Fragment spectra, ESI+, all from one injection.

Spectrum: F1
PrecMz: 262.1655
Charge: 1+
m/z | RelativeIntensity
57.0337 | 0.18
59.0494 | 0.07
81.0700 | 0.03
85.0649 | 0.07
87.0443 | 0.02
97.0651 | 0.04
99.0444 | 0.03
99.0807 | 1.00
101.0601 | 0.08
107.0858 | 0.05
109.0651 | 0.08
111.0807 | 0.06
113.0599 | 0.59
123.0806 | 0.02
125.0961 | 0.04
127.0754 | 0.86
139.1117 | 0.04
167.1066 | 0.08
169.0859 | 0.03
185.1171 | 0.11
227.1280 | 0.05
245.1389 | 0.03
C12H24NO5+; most likely C12H20O5 as [M+NH4]+. No structure assigned. Confidence 0.96. RT 4.6 min.
Annotated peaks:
57.0337 = C3H5O+
59.0494 = C3H7O+
85.0649 = C5H9O+
99.0807 = C6H11O+
101.0601 = C5H9O2+
107.0858 = C8H11+
109.0651 = C7H9O+
111.0807 = C7H11O+
113.0599 = C6H9O2+
125.0961 = C8H13O+
127.0754 = C7H11O2+
167.1066 = C10H15O2+ loss of C2H9NO3
185.1171 = C10H17O3+ loss of C2H7NO2
227.1280 = C12H19O4+ loss of H2O + NH3

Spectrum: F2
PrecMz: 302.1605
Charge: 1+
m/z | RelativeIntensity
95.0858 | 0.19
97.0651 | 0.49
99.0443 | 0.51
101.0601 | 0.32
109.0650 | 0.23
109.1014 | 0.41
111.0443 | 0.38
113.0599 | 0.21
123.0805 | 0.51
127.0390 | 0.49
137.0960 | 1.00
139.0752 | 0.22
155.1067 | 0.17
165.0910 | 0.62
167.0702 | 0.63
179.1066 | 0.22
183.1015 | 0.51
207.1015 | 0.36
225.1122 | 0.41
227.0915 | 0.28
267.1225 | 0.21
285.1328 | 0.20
Composition C14H24NO6+; not identified further. Confidence 0.99. RT 4.6 min.
Annotated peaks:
95.0858 = C7H11+
97.0651 = C6H9O+
99.0443 = C5H7O2+
101.0601 = C5H9O2+
109.0650 = C7H9O+
109.1014 = C8H13+
111.0443 = C6H7O2+
113.0599 = C6H9O2+
127.0390 = C6H7O3+
137.0960 = C9H13O+
139.0752 = C8H11O2+
155.1067 = C9H15O2+
165.0910 = C10H13O2+
167.0702 = C9H11O3+
179.1066 = C11H15O2+
183.1015 = C10H15O3+
207.1015 = C12H15O3+ loss of C2H9NO3
225.1122 = C12H17O4+ loss of C2H7NO2
227.0915 = C11H15O5+ loss of C3H9NO
267.1225 = C14H19O5+ loss of H2O + NH3
285.1328 = C14H21O6+ loss of NH3

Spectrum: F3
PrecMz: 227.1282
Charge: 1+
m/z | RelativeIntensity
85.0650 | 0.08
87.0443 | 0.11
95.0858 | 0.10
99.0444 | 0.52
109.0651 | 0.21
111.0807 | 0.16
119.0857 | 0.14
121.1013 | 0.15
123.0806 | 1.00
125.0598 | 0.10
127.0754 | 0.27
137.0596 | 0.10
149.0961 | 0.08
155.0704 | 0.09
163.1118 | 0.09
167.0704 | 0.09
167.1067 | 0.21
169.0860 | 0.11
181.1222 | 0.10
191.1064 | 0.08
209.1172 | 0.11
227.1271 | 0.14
Composition C12H19O4+; not identified further. Confidence 1.00. RT 4.6 min.
Annotated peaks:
85.0650 = C5H9O+
87.0443 = C4H7O2+
95.0858 = C7H11+
99.0444 = C5H7O2+
109.0651 = C7H9O+
111.0807 = C7H11O+
119.0857 = C9H11+
121.1013 = C9H13+
125.0598 = C7H9O2+
127.0754 = C7H11O2+
137.0596 = C8H9O2+ loss of C4H10O2
149.0961 = C10H13O+ loss of C2H6O3
155.0704 = C8H11O3+ loss of C4H8O
163.1118 = C11H15O+ loss of CH2O2 + H2O
167.0704 = C9H11O3+ loss of C3H8O
167.1067 = C10H15O2+ loss of C2H4O2
169.0860 = C9H13O3+ loss of C3H6O
181.1222 = C11H17O2+ loss of CH2O2
191.1064 = C12H15O2+ loss of 2 H2O
209.1172 = C12H17O3+ loss of H2O
227.1271 = C12H19O4+ precursor

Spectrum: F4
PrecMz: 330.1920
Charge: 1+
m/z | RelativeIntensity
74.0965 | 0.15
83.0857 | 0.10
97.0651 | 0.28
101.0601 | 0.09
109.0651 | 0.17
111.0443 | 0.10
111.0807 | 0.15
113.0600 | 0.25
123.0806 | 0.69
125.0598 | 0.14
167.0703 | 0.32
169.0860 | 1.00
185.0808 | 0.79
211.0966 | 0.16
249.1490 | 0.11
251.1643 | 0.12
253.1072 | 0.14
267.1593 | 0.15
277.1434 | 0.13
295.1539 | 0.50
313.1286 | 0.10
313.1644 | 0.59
Composition C16H28NO6+; not identified further. Confidence 1.00. RT 4.6 min.
Annotated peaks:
83.0857 = C6H11+
97.0651 = C6H9O+
101.0601 = C5H9O2+
109.0651 = C7H9O+
111.0443 = C6H7O2+
111.0807 = C7H11O+
113.0600 = C6H9O2+
125.0598 = C7H9O2+
167.0703 = C9H11O3+
169.0860 = C9H13O3+
185.0808 = C9H13O4+
211.0966 = C11H15O4+
249.1490 = C15H21O3+ loss of CH7NO3
251.1643 = C15H23O3+ loss of CH5NO3
253.1072 = C13H17O5+ loss of C3H11NO
267.1593 = C15H23O4+ loss of CH5NO2
277.1434 = C16H21O4+ loss of 2 H2O + NH3
295.1539 = C16H23O5+ loss of H2O + NH3
313.1644 = C16H25O6+ loss of NH3

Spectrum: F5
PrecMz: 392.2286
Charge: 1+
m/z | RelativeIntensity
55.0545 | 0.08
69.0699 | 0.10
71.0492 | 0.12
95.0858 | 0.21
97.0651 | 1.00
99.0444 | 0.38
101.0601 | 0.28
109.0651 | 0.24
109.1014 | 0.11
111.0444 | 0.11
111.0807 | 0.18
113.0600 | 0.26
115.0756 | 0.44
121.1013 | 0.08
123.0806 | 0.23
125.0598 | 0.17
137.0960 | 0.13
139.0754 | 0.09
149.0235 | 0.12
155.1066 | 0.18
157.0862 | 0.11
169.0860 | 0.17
C18H34NO8+; most likely C18H30O8 as [M+NH4]+. No structure assigned. Confidence 0.96. RT 4.6 min.
Possible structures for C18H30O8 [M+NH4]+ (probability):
CC(OCC1CO1)C(OCC1CO1)C(OCC1CO1)C(C)OCC1CO1 (0.07)
C(OCC(COCC1CO1)C(COCC1CO1)COCC1CO1)C1CO1 (0.04)
other (0.89)
Annotated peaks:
55.0545 = C4H7+
69.0699 = C5H9+
71.0492 = C4H7O+
95.0858 = C7H11+
97.0651 = C6H9O+
99.0444 = C5H7O2+
101.0601 = C5H9O2+
109.0651 = C7H9O+
109.1014 = C8H13+
111.0444 = C6H7O2+
111.0807 = C7H11O+
113.0600 = C6H9O2+
115.0756 = C6H11O2+
121.1013 = C9H13+
125.0598 = C7H9O2+
137.0960 = C9H13O+
139.0754 = C8H11O2+
149.0235 = C8H5O3+
155.1066 = C9H15O2+
157.0862 = C8H13O3+
169.0860 = C9H13O3+

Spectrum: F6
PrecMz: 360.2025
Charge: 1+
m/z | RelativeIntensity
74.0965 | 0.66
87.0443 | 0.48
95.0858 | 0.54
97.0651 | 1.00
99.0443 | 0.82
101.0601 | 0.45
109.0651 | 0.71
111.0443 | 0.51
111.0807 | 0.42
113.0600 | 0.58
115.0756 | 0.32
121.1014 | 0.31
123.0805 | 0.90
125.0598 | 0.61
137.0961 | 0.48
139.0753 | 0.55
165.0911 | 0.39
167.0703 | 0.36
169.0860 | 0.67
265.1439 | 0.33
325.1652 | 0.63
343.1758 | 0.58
Composition C17H30NO7+; not identified further. Confidence 0.97. RT 4.6 min.
Annotated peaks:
87.0443 = C4H7O2+
95.0858 = C7H11+
97.0651 = C6H9O+
99.0443 = C5H7O2+
101.0601 = C5H9O2+
109.0651 = C7H9O+
111.0443 = C6H7O2+
111.0807 = C7H11O+
113.0600 = C6H9O2+
115.0756 = C6H11O2+
121.1014 = C9H13+
125.0598 = C7H9O2+
137.0961 = C9H13O+
139.0753 = C8H11O2+
165.0911 = C10H13O2+
167.0703 = C9H11O3+
169.0860 = C9H13O3+
265.1439 = C15H21O4+ loss of C2H9NO3
325.1652 = C17H25O6+ loss of H2O + NH3
343.1758 = C17H27O7+ loss of NH3

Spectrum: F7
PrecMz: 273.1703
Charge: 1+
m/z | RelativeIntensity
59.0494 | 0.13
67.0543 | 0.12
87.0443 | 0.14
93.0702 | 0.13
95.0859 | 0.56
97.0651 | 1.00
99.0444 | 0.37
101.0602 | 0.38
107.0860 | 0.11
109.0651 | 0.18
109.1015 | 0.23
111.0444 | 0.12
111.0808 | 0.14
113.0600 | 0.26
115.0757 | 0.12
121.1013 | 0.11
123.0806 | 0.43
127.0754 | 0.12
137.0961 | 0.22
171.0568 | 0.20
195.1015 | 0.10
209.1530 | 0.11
C14H25O5+; most likely C14H24O5 as [M+H]+. No structure assigned. Confidence 0.85. RT 4.6 min.
Annotated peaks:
59.0494 = C3H7O+
67.0543 = C5H7+
87.0443 = C4H7O2+
93.0702 = C7H9+
95.0859 = C7H11+
97.0651 = C6H9O+
99.0444 = C5H7O2+
101.0602 = C5H9O2+
107.0860 = C8H11+
109.0651 = C7H9O+
109.1015 = C8H13+
111.0444 = C6H7O2+
111.0808 = C7H11O+
113.0600 = C6H9O2+
115.0757 = C6H11O2+
121.1013 = C9H13+
127.0754 = C7H11O2+
137.0961 = C9H13O+
195.1015 = C11H15O3+ loss of C3H10O2
209.1530 = C13H21O2+ loss of CH2O2 + H2O

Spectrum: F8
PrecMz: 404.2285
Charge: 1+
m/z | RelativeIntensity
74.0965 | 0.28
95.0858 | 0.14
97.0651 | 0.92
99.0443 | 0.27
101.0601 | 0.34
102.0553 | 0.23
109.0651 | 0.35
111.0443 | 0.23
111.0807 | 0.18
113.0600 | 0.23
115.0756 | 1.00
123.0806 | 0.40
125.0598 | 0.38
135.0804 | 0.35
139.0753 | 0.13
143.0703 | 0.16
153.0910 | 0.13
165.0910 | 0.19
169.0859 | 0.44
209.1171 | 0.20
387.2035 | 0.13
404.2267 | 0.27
Composition C19H34NO8+; not identified further. Confidence 0.92. RT 4.7 min.
Annotated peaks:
95.0858 = C7H11+
97.0651 = C6H9O+
99.0443 = C5H7O2+
101.0601 = C5H9O2+
109.0651 = C7H9O+
111.0443 = C6H7O2+
111.0807 = C7H11O+
113.0600 = C6H9O2+
115.0756 = C6H11O2+
125.0598 = C7H9O2+
135.0804 = C9H11O+
139.0753 = C8H11O2+
143.0703 = C7H11O3+
153.0910 = C9H13O2+
165.0910 = C10H13O2+
169.0859 = C9H13O3+
209.1171 = C12H17O3+
387.2035 = C19H31O8+ loss of NH3
404.2267 = C19H34NO8+ precursor

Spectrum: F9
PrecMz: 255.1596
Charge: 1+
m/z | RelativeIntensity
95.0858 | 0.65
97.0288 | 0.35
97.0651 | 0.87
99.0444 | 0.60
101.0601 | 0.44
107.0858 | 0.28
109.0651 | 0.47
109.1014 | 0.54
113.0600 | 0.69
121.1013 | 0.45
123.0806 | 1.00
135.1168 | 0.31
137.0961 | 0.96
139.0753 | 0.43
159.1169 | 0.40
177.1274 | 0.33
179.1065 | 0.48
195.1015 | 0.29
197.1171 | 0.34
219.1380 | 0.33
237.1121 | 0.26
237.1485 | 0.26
Composition C14H23O4+; not identified further. Confidence 0.94. RT 4.7 min.
Annotated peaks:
95.0858 = C7H11+
97.0288 = C5H5O2+
97.0651 = C6H9O+
99.0444 = C5H7O2+
101.0601 = C5H9O2+
107.0858 = C8H11+
109.0651 = C7H9O+
109.1014 = C8H13+
113.0600 = C6H9O2+
121.1013 = C9H13+
135.1168 = C10H15+
137.0961 = C9H13O+
139.0753 = C8H11O2+
159.1169 = C12H15+ loss of C2H8O4
177.1274 = C12H17O+ loss of C2H6O3
179.1065 = C11H15O2+ loss of C3H8O2
195.1015 = C11H15O3+ loss of C3H8O
197.1171 = C11H17O3+ loss of C3H6O
219.1380 = C14H19O2+ loss of 2 H2O
237.1485 = C14H21O3+ loss of H2O

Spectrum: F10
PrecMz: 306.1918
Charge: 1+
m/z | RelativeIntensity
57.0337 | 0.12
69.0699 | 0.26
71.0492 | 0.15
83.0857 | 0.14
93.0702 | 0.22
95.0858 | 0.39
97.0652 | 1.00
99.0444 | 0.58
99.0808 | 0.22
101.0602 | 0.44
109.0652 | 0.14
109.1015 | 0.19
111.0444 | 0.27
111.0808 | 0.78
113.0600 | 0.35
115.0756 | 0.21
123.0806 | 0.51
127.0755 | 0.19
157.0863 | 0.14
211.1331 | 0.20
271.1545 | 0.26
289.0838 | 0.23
C14H28NO6+; most likely C14H24O6 as [M+NH4]+. No structure assigned. Confidence 0.97. RT 4.7 min.
Annotated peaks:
57.0337 = C3H5O+
69.0699 = C5H9+
71.0492 = C4H7O+
83.0857 = C6H11+
93.0702 = C7H9+
95.0858 = C7H11+
97.0652 = C6H9O+
99.0444 = C5H7O2+
99.0808 = C6H11O+
101.0602 = C5H9O2+
109.0652 = C7H9O+
109.1015 = C8H13+
111.0444 = C6H7O2+
111.0808 = C7H11O+
113.0600 = C6H9O2+
115.0756 = C6H11O2+
127.0755 = C7H11O2+
157.0863 = C8H13O3+
211.1331 = C12H19O3+ loss of C2H9NO3
271.1545 = C14H23O5+ loss of H2O + NH3

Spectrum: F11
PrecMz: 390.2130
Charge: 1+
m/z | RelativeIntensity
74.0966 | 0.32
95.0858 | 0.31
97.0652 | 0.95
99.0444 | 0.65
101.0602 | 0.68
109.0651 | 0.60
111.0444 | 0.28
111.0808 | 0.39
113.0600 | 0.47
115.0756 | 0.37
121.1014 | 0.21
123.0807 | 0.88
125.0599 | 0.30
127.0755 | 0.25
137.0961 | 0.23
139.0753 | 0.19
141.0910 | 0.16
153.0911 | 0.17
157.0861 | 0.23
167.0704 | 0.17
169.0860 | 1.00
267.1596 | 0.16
Composition C18H32NO8+; not identified further. Confidence 0.91. RT 4.7 min.
Annotated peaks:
95.0858 = C7H11+
97.0652 = C6H9O+
99.0444 = C5H7O2+
101.0602 = C5H9O2+
109.0651 = C7H9O+
111.0444 = C6H7O2+
111.0808 = C7H11O+
113.0600 = C6H9O2+
115.0756 = C6H11O2+
121.1014 = C9H13+
125.0599 = C7H9O2+
127.0755 = C7H11O2+
137.0961 = C9H13O+
139.0753 = C8H11O2+
141.0910 = C8H13O2+
153.0911 = C9H13O2+
157.0861 = C8H13O3+
167.0704 = C9H11O3+
169.0860 = C9H13O3+
267.1596 = C15H23O4+

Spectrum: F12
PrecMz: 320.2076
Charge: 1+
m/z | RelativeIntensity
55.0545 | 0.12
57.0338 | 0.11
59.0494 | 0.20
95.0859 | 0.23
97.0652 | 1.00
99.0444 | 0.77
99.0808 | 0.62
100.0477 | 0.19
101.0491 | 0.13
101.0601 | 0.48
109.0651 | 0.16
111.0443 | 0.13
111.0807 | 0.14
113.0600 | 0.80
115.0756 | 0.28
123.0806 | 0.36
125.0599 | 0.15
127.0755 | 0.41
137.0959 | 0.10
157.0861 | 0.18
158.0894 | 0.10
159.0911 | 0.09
C15H30NO6+; most likely C15H26O6 as [M+NH4]+. No structure assigned. Confidence 0.96. RT 4.7 min.
Possible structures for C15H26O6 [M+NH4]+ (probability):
CC1(C)OCC(C2OC(C)(C)OC2C2COC(C)(C)O2)O1 (0.21)
other (0.79)
Annotated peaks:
55.0545 = C4H7+
57.0338 = C3H5O+
59.0494 = C3H7O+
95.0859 = C7H11+
97.0652 = C6H9O+
99.0444 = C5H7O2+
99.0808 = C6H11O+
101.0601 = C5H9O2+
109.0651 = C7H9O+
111.0443 = C6H7O2+
111.0807 = C7H11O+
113.0600 = C6H9O2+
115.0756 = C6H11O2+
125.0599 = C7H9O2+
127.0755 = C7H11O2+
137.0959 = C9H13O+
157.0861 = C8H13O3+

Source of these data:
Source given for the study: Cyanobacteria
Acquired on: Q Exactive
Study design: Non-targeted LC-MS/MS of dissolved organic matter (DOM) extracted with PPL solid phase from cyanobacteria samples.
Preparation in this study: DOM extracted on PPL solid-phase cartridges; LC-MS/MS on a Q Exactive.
Material: dissolved organic matter PPL extract
Extract: PPL solid phase extraction
Data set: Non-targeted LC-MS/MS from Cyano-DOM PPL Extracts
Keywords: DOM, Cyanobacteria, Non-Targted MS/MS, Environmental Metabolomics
